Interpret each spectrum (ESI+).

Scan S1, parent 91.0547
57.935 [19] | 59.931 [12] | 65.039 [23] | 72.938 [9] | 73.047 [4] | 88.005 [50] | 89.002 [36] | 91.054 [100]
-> No confident match or formula. Eluted at 3.8 min.

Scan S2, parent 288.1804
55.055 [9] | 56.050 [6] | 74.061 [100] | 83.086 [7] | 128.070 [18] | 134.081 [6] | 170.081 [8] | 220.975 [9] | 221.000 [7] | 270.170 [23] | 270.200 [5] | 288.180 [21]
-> C14H26NO5+; most likely C14H25NO5 as [M+H]+. No structure assigned. (p = 0.88). Eluted at 3.9 min.
Peak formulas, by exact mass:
  288.180 C14H26NO5+ precursor
  270.170 C14H24NO4+ loss of H2O
  170.081 C8H12NO3+ loss of C6H14O2
  134.081 C5H12NO3+ loss of C9H14O2
  128.070 C6H10NO2+ loss of C8H16O3
  83.086 C6H11+
  74.061 C3H8NO+
  56.050 C3H6N+
  55.055 C4H7+

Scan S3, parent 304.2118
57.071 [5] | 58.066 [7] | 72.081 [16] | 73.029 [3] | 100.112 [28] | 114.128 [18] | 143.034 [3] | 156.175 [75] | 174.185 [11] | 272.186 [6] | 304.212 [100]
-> Best ion formula, uncertain: C15H30NO5+. (p = 0.77). Eluted at 4.0 min.
Peak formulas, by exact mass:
  304.212 C15H30NO5+ precursor
  272.186 C14H26NO4+ loss of CH4O
  174.185 C10H24NO+ loss of C5H6O4
  156.175 C10H22N+ loss of C5H8O5
  114.128 C7H16N+ loss of C8H14O5
  100.112 C6H14N+
  73.029 C3H5O2+
  72.081 C4H10N+
  58.066 C3H8N+
  57.071 C4H9+

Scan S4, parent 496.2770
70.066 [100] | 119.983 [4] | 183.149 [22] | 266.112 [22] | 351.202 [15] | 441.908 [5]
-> C23H38N5O7+; most likely C23H37N5O7 as [M+H]+. No structure assigned. Class: Polypeptides. (p = 0.93). Eluted at 4.1 min.
Peak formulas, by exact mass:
  183.149 C10H19N2O+
  70.066 C4H8N+
Structure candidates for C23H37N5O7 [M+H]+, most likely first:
  CCC(C)C(NC(=O)C1CCCN1C(=O)CNC(=O)C1CCC(=O)N1)C(=O)NC(C(=O)O)C(C)C (in silico) (8%)
  CC(C)CC(NC(=O)C1CCCN1C(=O)CNC(=O)C1CCC(=O)N1)C(=O)NC(C(=O)O)C(C)C (in silico) (6%)
  other (86%)

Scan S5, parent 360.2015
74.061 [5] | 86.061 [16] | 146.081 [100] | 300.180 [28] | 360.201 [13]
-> The ion is C17H30NO7+. (p = 0.95). Eluted at 4.3 min.
Peak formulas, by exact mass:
  360.201 C17H30NO7+ precursor
  300.180 C15H26NO5+ loss of C2H4O2
  146.081 C6H12NO3+
  86.061 C4H8NO+
  74.061 C3H8NO+

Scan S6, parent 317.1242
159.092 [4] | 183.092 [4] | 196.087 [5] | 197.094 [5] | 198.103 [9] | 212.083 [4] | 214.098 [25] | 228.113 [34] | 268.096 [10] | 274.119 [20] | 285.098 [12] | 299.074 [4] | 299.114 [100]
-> C15H17N4O4+; most likely C15H16N4O4 as [M+H]+. No structure assigned. Class: Pteridines and derivatives. (p = 0.97). Eluted at 4.3 min.
Peak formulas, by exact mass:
  299.114 C15H15N4O3+ loss of H2O
  285.098 C14H13N4O3+ loss of CH4O
  274.119 C14H16N3O3+ loss of HNCO
  268.096 C14H12N4O2+•
  228.113 C13H14N3O+ loss of C2H3NO3
  214.098 C12H12N3O+ loss of C3H5NO3
  198.103 C12H12N3+ loss of C3H5NO4
  196.087 C12H10N3+ loss of C3H7NO4
  183.092 C12H11N2+ loss of C3H6N2O4

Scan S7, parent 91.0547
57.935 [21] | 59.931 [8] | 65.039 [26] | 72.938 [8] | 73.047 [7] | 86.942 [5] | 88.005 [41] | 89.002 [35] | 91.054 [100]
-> Unknown. Eluted at 4.4 min.

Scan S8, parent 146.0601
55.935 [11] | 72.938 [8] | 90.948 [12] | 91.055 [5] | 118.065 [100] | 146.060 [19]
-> The ion is C9H8NO+. (p = 1.00). Eluted at 4.6 min.
Peak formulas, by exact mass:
  146.060 C9H8NO+ precursor
  118.065 C8H8N+ loss of CO
  91.055 C7H7+ loss of C2HNO

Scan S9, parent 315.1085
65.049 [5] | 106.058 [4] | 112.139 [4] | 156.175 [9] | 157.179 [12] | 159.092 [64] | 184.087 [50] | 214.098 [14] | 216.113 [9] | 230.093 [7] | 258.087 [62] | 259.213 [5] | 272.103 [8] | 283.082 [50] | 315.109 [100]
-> C15H15N4O4+; most likely C15H14N4O4 as [M+H]+. No structure assigned. Class: Pteridines and derivatives. (p = 0.96). Eluted at 4.7 min.
Peak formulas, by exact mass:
  315.109 C15H15N4O4+ precursor
  272.103 C14H14N3O3+ loss of HNCO
  258.087 C13H12N3O3+ loss of C2H3NO
  230.093 C12H12N3O2+ loss of C3H3NO2
  216.113 C12H14N3O+ loss of C3HNO3
  214.098 C12H12N3O+ loss of C3H3NO3
  184.087 C11H10N3+ loss of C4H5NO4
  159.092 C10H11N2+ loss of C5H4N2O4

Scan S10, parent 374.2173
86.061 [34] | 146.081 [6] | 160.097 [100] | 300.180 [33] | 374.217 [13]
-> Ion C18H32NO7+; neutral C18H31NO7, RDBE 4; structure open. Eluted at 4.7 min.
Peak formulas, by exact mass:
  374.217 C18H32NO7+ precursor
  300.180 C15H26NO5+ loss of C3H6O2
  160.097 C7H14NO3+
  146.081 C6H12NO3+
  86.061 C4H8NO+

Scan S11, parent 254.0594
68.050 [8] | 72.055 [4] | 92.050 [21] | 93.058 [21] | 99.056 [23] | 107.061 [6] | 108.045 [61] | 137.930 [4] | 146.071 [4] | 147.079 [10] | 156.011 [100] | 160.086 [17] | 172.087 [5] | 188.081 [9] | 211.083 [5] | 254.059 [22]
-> C10H12N3O3S+; most likely C10H11N3O3S as [M+H]+. No structure assigned. Class: Benzene and substituted derivatives. (p = 1.00). Eluted at 4.8 min.
Peak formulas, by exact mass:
  254.059 C10H12N3O3S+ precursor
  188.081 C10H10N3O+ loss of H2O2S
  172.087 C10H10N3+ loss of H2O3S
  160.086 C9H10N3+ loss of CH2O3S
  156.011 C6H6NO2S+ loss of C4H6N2O
  146.071 C8H8N3+ loss of C2H4O3S
  108.045 C6H6NO+ loss of C4H6N2O2S
  107.061 C6H7N2+ loss of C4H5NO3S
  99.056 C4H7N2O+ loss of C6H5NO2S
  93.058 C6H7N+•
  92.050 C6H6N+ loss of C4H6N2O3S
  68.050 C4H6N+ loss of C6H6N2O3S

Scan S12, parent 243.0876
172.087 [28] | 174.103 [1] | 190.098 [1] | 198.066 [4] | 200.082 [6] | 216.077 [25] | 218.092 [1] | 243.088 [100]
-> [M+H]+, C12H10N4O2, Cc1cc2nc3nc(O)nc(O)c3nc2cc1C, lumichrome [level 2]. Compound class: Organoheterocyclic compounds / Pteridines and derivatives. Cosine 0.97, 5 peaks. Eluted at 4.9 min.
Peak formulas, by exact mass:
  243.088 C12H11N4O2+ precursor
  216.077 C11H10N3O2+ loss of HCN
  200.082 C11H10N3O+ loss of HNCO
  198.066 C11H8N3O+ loss of CH3NO
  172.087 C10H10N3+ loss of C2HNO2

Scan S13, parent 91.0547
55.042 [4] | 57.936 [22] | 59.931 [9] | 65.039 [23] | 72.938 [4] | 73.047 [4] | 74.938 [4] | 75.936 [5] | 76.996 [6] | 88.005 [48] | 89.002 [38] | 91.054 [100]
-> Unknown. Eluted at 4.9 min.

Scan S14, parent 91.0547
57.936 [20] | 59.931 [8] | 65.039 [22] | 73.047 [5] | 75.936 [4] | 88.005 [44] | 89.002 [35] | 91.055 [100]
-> No annotation. Eluted at 5.0 min.

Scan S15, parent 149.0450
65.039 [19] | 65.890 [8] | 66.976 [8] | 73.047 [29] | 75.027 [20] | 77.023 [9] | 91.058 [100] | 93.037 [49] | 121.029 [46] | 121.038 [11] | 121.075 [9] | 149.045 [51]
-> Not annotated. Eluted at 5.3 min.

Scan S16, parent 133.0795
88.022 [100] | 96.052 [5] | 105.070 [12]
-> C5H13N2S+; most likely C5H12N2S as [M+H]+. No structure assigned. (p = 0.98). Eluted at 5.3 min.
Peak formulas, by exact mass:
  88.022 C3H6NS+ loss of C2H7N
Structure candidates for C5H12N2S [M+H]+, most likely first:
  Tetramethylthiourea, CN(C)C(=S)N(C)C (39%)
  N,N'-Diethylthiourea, CCNC(=S)NCC (28%)
  3-ethyl-1,1-dimethylthiourea, CCNC(=S)N(C)C (8%)
  other (25%)

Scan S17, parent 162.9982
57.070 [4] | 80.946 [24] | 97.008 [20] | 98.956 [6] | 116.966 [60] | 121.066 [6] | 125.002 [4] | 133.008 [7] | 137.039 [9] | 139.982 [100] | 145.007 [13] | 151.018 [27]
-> Unassigned. Eluted at 5.4 min.

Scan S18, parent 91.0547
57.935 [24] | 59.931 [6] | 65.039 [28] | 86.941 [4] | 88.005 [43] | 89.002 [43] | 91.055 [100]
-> Not annotated. Eluted at 5.6 min.

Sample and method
Source: Escherichia coli
Instrument: Q Exactive HF
Preparation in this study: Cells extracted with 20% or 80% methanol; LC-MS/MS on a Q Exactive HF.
This injection: extract: 80% methanol; genotype: cutA deletion
Dataset: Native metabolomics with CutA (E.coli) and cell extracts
